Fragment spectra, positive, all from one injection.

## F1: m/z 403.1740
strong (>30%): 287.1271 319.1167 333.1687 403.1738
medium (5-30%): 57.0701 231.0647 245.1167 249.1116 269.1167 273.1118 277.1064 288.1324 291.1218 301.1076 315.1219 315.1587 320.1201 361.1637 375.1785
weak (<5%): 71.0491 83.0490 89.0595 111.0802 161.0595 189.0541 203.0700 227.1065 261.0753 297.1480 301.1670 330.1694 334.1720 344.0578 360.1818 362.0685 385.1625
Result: C22H27O7+; most likely C22H26O7 as [M+H]+. No structure assigned. RT 4.6 min.
Peak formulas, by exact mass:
57.0701: C4H9+
71.0491: C4H7O+
83.0490: C5H7O+
89.0595: C4H9O2+
111.0802: C7H11O+
161.0595: C10H9O2+
189.0541: C11H9O3+
203.0700: C12H11O3+
227.1065: C15H15O2+
231.0647: C13H11O4+
245.1167: C15H17O3+
249.1116: C14H17O4+
261.0753: C14H13O5+
269.1167: C17H17O3+
273.1118: C16H17O4+
277.1064: C15H17O5+
287.1271: C17H19O4+
291.1218: C16H19O5+
297.1480: C19H21O3+
301.1076: C17H17O5+
315.1219: C18H19O5+ loss of C4H8O2
315.1587: C19H23O4+ loss of C3H4O3
319.1167: C17H19O6+ loss of C5H8O
333.1687: C19H25O5+ loss of C3H2O2
361.1637: C20H25O6+ loss of C2H2O
375.1785: C21H27O6+ loss of CO
385.1625: C22H25O6+ loss of H2O
403.1738: C22H27O7+ (precursor)

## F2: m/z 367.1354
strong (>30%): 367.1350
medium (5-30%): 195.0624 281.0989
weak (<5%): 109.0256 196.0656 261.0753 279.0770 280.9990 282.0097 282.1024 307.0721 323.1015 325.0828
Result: Composition C16H24NaO8+; not identified further. RT 4.8 min.
Peak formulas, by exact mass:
195.0624: C8H12NaO4+
281.0989: C12H18NaO6+ loss of C4H6O2
367.1350: C16H24NaO8+ (precursor)

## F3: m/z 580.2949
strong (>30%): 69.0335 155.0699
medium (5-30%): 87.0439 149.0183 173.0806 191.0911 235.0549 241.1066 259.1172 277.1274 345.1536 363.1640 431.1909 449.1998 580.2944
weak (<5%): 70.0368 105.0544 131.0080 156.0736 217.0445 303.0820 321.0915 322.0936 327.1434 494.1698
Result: C26H46NO13+; most likely C26H42O13 as [M+NH4]+. No structure assigned. RT 4.9 min.
Peak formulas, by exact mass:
69.0335: C4H5O+
87.0439: C4H7O2+
105.0544: C4H9O3+
155.0699: C8H11O3+
173.0806: C8H13O4+
191.0911: C8H15O5+
241.1066: C12H17O5+
259.1172: C12H19O6+
277.1274: C12H21O7+
345.1536: C16H25O8+
363.1640: C16H27O9+
431.1909: C20H31O10+
449.1998: C20H33O11+
580.2944: C26H46NO13+ (precursor)
Chance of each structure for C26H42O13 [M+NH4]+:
22% CCOC(=O)CC(C)OC(=O)CC(C)OC(=O)CC(C)OC(=O)CC(C)OC(=O)CC(C)OC(=O)CC(C)O (in silico)
78% none of these

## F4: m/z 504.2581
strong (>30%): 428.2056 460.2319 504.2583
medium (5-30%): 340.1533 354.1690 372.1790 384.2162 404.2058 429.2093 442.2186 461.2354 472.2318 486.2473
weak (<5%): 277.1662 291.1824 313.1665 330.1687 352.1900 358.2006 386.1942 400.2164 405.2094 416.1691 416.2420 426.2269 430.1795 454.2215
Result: Ion formula probably C27H38NO8+. This ion alone may not settle the call. RT 4.8 min.
Peak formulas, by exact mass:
340.1533: C20H22NO4+
354.1690: C21H24NO4+
372.1790: C21H26NO5+
384.2162: C23H30NO4+
404.2058: C22H30NO6+
426.2269: C25H32NO5+ loss of C2H6O3
428.2056: C24H30NO6+ loss of C3H8O2
454.2215: C26H32NO6+ loss of CH6O2
460.2319: C25H34NO7+ loss of C2H4O
472.2318: C26H34NO7+ loss of CH4O
486.2473: C27H36NO7+ loss of H2O
504.2583: C27H38NO8+ (precursor)

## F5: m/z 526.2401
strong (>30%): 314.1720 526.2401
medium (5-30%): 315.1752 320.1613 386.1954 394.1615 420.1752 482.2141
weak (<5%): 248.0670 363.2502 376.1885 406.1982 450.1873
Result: C27H37NNaO8+; most likely C27H37NO8 as [M+Na]+. No structure assigned. RT 4.7 min.
Peak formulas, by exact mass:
314.1720: C17H25NNaO3+
320.1613: C19H23NNaO2+
386.1954: C22H28NO5+
394.1615: C21H25NNaO5+
450.1873: C24H29NNaO6+ loss of C3H8O2
482.2141: C25H33NNaO7+ loss of C2H4O
526.2401: C27H37NNaO8+ (precursor)

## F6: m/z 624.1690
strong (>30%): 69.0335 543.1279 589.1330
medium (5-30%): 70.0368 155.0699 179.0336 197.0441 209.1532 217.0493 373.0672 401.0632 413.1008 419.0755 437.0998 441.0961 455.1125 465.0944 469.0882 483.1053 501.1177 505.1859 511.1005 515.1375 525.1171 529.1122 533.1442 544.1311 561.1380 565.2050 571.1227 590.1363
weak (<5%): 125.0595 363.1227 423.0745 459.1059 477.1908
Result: Composition C31H30NO13+; not identified further. RT 4.9 min.
Peak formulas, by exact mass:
69.0335: C4H5O+
125.0595: C7H9O2+
155.0699: C8H11O3+
179.0336: C9H7O4+
197.0441: C9H9O5+
209.1532: C13H21O2+
217.0493: C12H9O4+
363.1227: C22H19O5+
401.0632: C23H13O7+
413.1008: C25H17O6+
419.0755: C23H15O8+
441.0961: C26H17O7+
455.1125: C27H19O7+
459.1059: C26H19O8+
465.0944: C28H17O7+
477.1908: C28H29O7+
483.1053: C28H19O8+
501.1177: C28H21O9+
505.1859: C29H29O8+
511.1005: C29H19O9+
525.1171: C30H21O9+ loss of CH9NO4
529.1122: C29H21O10+ loss of C2H9NO3
533.1442: C29H25O10+ loss of C2H5NO3
543.1279: C30H23O10+ loss of CH7NO3
561.1380: C30H25O11+ loss of CH5NO2
571.1227: C31H23O11+ loss of 2 H2O + NH3
589.1330: C31H25O12+ loss of H2O + NH3
Chance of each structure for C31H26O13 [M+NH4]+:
10% COC(=O)C12Oc3cc4c(c(O)c3C(=O)C1(O)C(O)CCC2O)C1C=CC2(C4)C(=O)c3cc(C)cc(O)c3C(=O)C2(O)C1=O
4% COC(=O)C1(C(O)CCC(=O)O)CC(=O)c2c(cc3c(c2O)C2C=CC4(C3)C(=O)c3cc(C)cc(O)c3C(=O)C4(O)C2=O)O1
86% none of these

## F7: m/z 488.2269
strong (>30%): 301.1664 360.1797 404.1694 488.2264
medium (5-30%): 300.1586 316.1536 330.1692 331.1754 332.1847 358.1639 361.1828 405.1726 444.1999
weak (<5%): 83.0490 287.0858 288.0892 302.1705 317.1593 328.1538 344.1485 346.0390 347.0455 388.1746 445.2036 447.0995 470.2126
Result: Level 4: C26H33NO8 | [M+H]+. RT 4.6 min.
Peak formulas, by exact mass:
300.1586: C18H22NO3+
301.1664: C18H23NO3+•
316.1536: C18H22NO4+
330.1692: C19H24NO4+
332.1847: C19H26NO4+
358.1639: C20H24NO5+
360.1797: C20H26NO5+
388.1746: C21H26NO6+
404.1694: C21H26NO7+ loss of C5H8O
444.1999: C24H30NO7+ loss of C2H4O
488.2264: C26H34NO8+ (precursor)

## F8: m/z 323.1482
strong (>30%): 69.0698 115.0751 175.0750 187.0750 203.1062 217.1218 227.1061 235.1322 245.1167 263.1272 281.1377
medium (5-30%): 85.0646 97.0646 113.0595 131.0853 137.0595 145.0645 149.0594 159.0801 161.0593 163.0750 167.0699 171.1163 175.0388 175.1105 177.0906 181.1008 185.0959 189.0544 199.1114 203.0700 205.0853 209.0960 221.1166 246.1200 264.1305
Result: C17H23O6+; most likely C17H22O6 as [M+H]+. No structure assigned. RT 4.8 min.
Peak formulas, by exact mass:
69.0698: C5H9+
85.0646: C5H9O+
97.0646: C6H9O+
113.0595: C6H9O2+
115.0751: C6H11O2+
131.0853: C10H11+
137.0595: C8H9O2+
145.0645: C10H9O+
149.0594: C9H9O2+
159.0801: C11H11O+
161.0593: C10H9O2+
163.0750: C10H11O2+
167.0699: C9H11O3+
171.1163: C13H15+
175.0388: C10H7O3+
175.0750: C11H11O2+
175.1105: C12H15O+
177.0906: C11H13O2+
181.1008: C14H13+
185.0959: C13H13O+
187.0750: C12H11O2+
189.0544: C11H9O3+
199.1114: C14H15O+
203.0700: C12H11O3+
203.1062: C13H15O2+
205.0853: C12H13O3+
209.0960: C15H13O+
217.1218: C14H17O2+
221.1166: C13H17O3+
227.1061: C15H15O2+ loss of C2H8O4
235.1322: C14H19O3+ loss of C3H4O3
245.1167: C15H17O3+ loss of C2H6O3
263.1272: C15H19O4+ loss of C2H4O2
281.1377: C15H21O5+ loss of C2H2O

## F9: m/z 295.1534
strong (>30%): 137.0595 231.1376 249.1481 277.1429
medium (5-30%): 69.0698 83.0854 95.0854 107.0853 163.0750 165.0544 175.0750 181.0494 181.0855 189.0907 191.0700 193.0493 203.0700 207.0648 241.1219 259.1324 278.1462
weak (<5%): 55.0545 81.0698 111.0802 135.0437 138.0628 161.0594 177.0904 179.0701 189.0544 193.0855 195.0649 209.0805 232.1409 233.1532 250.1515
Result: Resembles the [M+H]+ spectrum of 9a-hydroxy-3,4a,5-trimethyl-5,6,7,8,8a,9-hexahydro-4H-benzo[f][1]benzofuran-2-one (CC1=C2CC3(C)C(C)CCCC3CC2(O)OC1=O, m/z 251.1642); the precursor differs by +CO2. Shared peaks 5, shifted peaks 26. Ion C16H23O5+, neutral C16H22O5. The scaffold is a hypothesis. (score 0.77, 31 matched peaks). RT 4.9 min.
Peak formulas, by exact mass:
81.0698: C6H9+
95.0854: C7H11+
107.0853: C8H11+
135.0437: C8H7O2+
137.0595: C8H9O2+
161.0594: C10H9O2+
163.0750: C10H11O2+
165.0544: C9H9O3+
175.0750: C11H11O2+
177.0904: C11H13O2+
179.0701: C10H11O3+
181.0494: C9H9O4+
189.0907: C12H13O2+
191.0700: C11H11O3+
193.0493: C10H9O4+
193.0855: C11H13O3+
195.0649: C10H11O4+
207.0648: C11H11O4+ loss of C5H12O
209.0805: C11H13O4+ loss of C5H10O
231.1376: C15H19O2+ loss of CH2O2 + H2O
233.1532: C15H21O2+ loss of CH2O3
249.1481: C15H21O3+ loss of CH2O2
259.1324: C16H19O3+ loss of 2 H2O
277.1429: C16H21O4+ loss of H2O

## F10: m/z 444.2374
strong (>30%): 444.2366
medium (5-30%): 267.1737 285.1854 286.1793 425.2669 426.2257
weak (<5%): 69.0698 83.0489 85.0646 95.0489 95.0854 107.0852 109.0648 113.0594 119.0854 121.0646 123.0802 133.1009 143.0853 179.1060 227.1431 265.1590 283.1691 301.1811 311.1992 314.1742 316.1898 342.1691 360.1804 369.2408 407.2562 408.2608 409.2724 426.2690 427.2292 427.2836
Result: Composition C25H34NO6+; not identified further. RT 4.7 min.
Peak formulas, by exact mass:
69.0698: C5H9+
83.0489: C5H7O+
85.0646: C5H9O+
95.0489: C6H7O+
95.0854: C7H11+
107.0852: C8H11+
109.0648: C7H9O+
113.0594: C6H9O2+
119.0854: C9H11+
121.0646: C8H9O+
123.0802: C8H11O+
133.1009: C10H13+
143.0853: C11H11+
179.1060: C11H15O2+
227.1431: C16H19O+
265.1590: C19H21O+
267.1737: C19H23O+
283.1691: C19H23O2+
285.1854: C19H25O2+
286.1793: C18H24NO2+
311.1992: C21H27O2+
314.1742: C19H24NO3+
316.1898: C19H26NO3+
342.1691: C20H24NO4+
360.1804: C20H26NO5+ loss of C5H8O
369.2408: C24H33O3+ loss of CHNO3
426.2257: C25H32NO5+ loss of H2O
444.2366: C25H34NO6+ (precursor)

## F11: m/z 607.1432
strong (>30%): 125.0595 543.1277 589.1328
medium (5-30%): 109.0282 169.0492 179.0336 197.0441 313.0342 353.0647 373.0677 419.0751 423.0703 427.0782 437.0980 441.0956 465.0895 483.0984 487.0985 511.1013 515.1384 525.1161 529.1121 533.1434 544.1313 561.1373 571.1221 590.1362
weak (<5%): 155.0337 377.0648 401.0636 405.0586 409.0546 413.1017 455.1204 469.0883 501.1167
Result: C31H27O13+; most likely C31H26O13 as [M+H]+. No structure assigned. RT 4.9 min.
Peak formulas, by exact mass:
109.0282: C6H5O2+
125.0595: C7H9O2+
155.0337: C7H7O4+
169.0492: C8H9O4+
179.0336: C9H7O4+
197.0441: C9H9O5+
313.0342: C16H9O7+
353.0647: C19H13O7+
401.0636: C23H13O7+
409.0546: C21H13O9+
413.1017: C25H17O6+
419.0751: C23H15O8+
423.0703: C22H15O9+
441.0956: C26H17O7+
501.1167: C28H21O9+
511.1013: C29H19O9+ loss of C2H8O4
525.1161: C30H21O9+ loss of CH6O4
529.1121: C29H21O10+ loss of C2H6O3
533.1434: C29H25O10+ loss of C2H2O3
543.1277: C30H23O10+ loss of CH2O2 + H2O
561.1373: C30H25O11+ loss of CH2O2
571.1221: C31H23O11+ loss of 2 H2O
589.1328: C31H25O12+ loss of H2O

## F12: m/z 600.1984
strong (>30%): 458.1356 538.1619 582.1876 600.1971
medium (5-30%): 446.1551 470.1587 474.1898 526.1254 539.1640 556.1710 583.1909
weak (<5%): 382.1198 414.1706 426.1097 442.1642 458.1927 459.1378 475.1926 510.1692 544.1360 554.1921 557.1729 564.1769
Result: Best formula C30H26FN7O6 as [M+H]+; not identified further. RT 4.9 min.
Peak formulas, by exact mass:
446.1551: C22H20N7O4+
526.1254: C26H17FN7O5+ loss of C4H10O
538.1619: C28H21FN7O4+ loss of C2H6O2
544.1360: C26H19FN7O6+ loss of C4H8
556.1710: C28H23FN7O5+ loss of C2H4O
582.1876: C30H25FN7O5+ loss of H2O
600.1971: C30H27FN7O6+ (precursor)

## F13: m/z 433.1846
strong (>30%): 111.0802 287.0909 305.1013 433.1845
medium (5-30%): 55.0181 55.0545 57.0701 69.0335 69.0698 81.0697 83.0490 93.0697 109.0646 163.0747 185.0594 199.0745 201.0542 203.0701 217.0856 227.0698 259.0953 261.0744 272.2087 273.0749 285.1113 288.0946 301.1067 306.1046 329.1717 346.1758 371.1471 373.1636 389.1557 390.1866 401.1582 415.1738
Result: Composition C23H29O8+; not identified further. RT 4.7 min.
Peak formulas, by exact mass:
55.0181: C3H3O+
55.0545: C4H7+
57.0701: C4H9+
69.0335: C4H5O+
69.0698: C5H9+
81.0697: C6H9+
83.0490: C5H7O+
93.0697: C7H9+
109.0646: C7H9O+
111.0802: C7H11O+
163.0747: C10H11O2+
185.0594: C12H9O2+
199.0745: C13H11O2+
201.0542: C12H9O3+
203.0701: C12H11O3+
217.0856: C13H13O3+
227.0698: C14H11O3+
259.0953: C15H15O4+
261.0744: C14H13O5+
273.0749: C15H13O5+
285.1113: C17H17O4+
287.0909: C16H15O5+
301.1067: C17H17O5+
305.1013: C16H17O6+
371.1471: C21H23O6+ loss of C2H6O2
373.1636: C21H25O6+ loss of C2H4O2
401.1582: C22H25O7+ loss of CH4O
415.1738: C23H27O7+ loss of H2O
433.1845: C23H29O8+ (precursor)

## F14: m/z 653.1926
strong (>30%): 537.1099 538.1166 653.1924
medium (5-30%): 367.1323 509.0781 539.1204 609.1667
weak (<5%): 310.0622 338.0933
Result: Unassigned. RT 4.7 min.

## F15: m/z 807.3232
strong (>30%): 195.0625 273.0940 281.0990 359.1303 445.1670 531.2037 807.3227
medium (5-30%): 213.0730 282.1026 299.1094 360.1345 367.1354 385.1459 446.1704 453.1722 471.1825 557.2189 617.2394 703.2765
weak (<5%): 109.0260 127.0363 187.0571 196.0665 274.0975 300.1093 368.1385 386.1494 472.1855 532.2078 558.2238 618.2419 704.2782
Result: No confident match or formula. RT 4.7 min.

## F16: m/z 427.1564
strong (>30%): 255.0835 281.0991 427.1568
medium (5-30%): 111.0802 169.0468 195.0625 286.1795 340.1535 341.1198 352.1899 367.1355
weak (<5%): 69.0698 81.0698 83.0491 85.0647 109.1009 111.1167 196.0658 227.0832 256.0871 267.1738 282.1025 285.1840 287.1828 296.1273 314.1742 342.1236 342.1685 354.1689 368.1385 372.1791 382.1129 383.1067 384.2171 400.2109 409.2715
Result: C18H28NaO10+; most likely C18H28O10 as [M+Na]+. No structure assigned. Likely class: Carboxylic acids and derivatives. RT 4.8 min.
Peak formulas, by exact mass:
69.0698: C5H9+
83.0491: C5H7O+
85.0647: C5H9O+
109.1009: C8H13+
111.0802: C7H11O+
111.1167: C8H15+
169.0468: C6H10NaO4+
195.0625: C8H12NaO4+
255.0835: C10H16NaO6+
281.0991: C12H18NaO6+
341.1198: C14H22NaO8+ loss of C4H6O2
367.1355: C16H24NaO8+ loss of C2H4O2
427.1568: C18H28NaO10+ (precursor)
Chance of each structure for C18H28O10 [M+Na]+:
15% CC(=O)OC(C)CC(=O)OC(C)CC(=O)OC(C)CC(=O)OC(C)CC(=O)O (in silico)
85% none of these

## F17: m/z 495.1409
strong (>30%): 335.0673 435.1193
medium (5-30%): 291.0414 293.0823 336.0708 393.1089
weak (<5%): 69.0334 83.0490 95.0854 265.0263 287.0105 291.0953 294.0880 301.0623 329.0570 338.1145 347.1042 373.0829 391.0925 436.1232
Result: No confident match or formula. RT 4.6 min.

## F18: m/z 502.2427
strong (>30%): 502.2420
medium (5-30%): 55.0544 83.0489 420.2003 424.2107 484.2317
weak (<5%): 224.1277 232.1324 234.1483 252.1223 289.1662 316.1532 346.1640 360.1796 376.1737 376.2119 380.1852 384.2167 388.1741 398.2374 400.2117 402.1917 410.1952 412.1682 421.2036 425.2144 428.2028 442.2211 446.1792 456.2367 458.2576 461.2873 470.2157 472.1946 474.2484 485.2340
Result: Composition C27H36NO8+; not identified further. RT 4.6 min.
Peak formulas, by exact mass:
55.0544: C4H7+
83.0489: C5H7O+
224.1277: C12H18NO3+
232.1324: C14H18NO2+
234.1483: C14H20NO2+
252.1223: C13H18NO4+
346.1640: C19H24NO5+
360.1796: C20H26NO5+
376.1737: C20H26NO6+
376.2119: C21H30NO5+
388.1741: C21H26NO6+
402.1917: C22H28NO6+
410.1952: C24H28NO5+ loss of C3H8O3
420.2003: C22H30NO7+ loss of C5H6O
424.2107: C25H30NO5+ loss of C2H6O3
442.2211: C25H32NO6+ loss of C2H4O2
446.1792: C23H28NO8+ loss of C4H8
456.2367: C26H34NO6+ loss of CH2O2
470.2157: C26H32NO7+ loss of CH4O
472.1946: C25H30NO8+ loss of C2H6
484.2317: C27H34NO7+ loss of H2O
502.2420: C27H36NO8+ (precursor)

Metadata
Organism or sample type: Alternaria
Acquired on: Q Exactive
Extract: ethyl acetate
Material: fungal culture extract
Method: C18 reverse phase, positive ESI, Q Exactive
Time: 3 weeks
Title: Chemical and Genetic Fungal Diversity
Tags: LCMS, ALTERNARIA
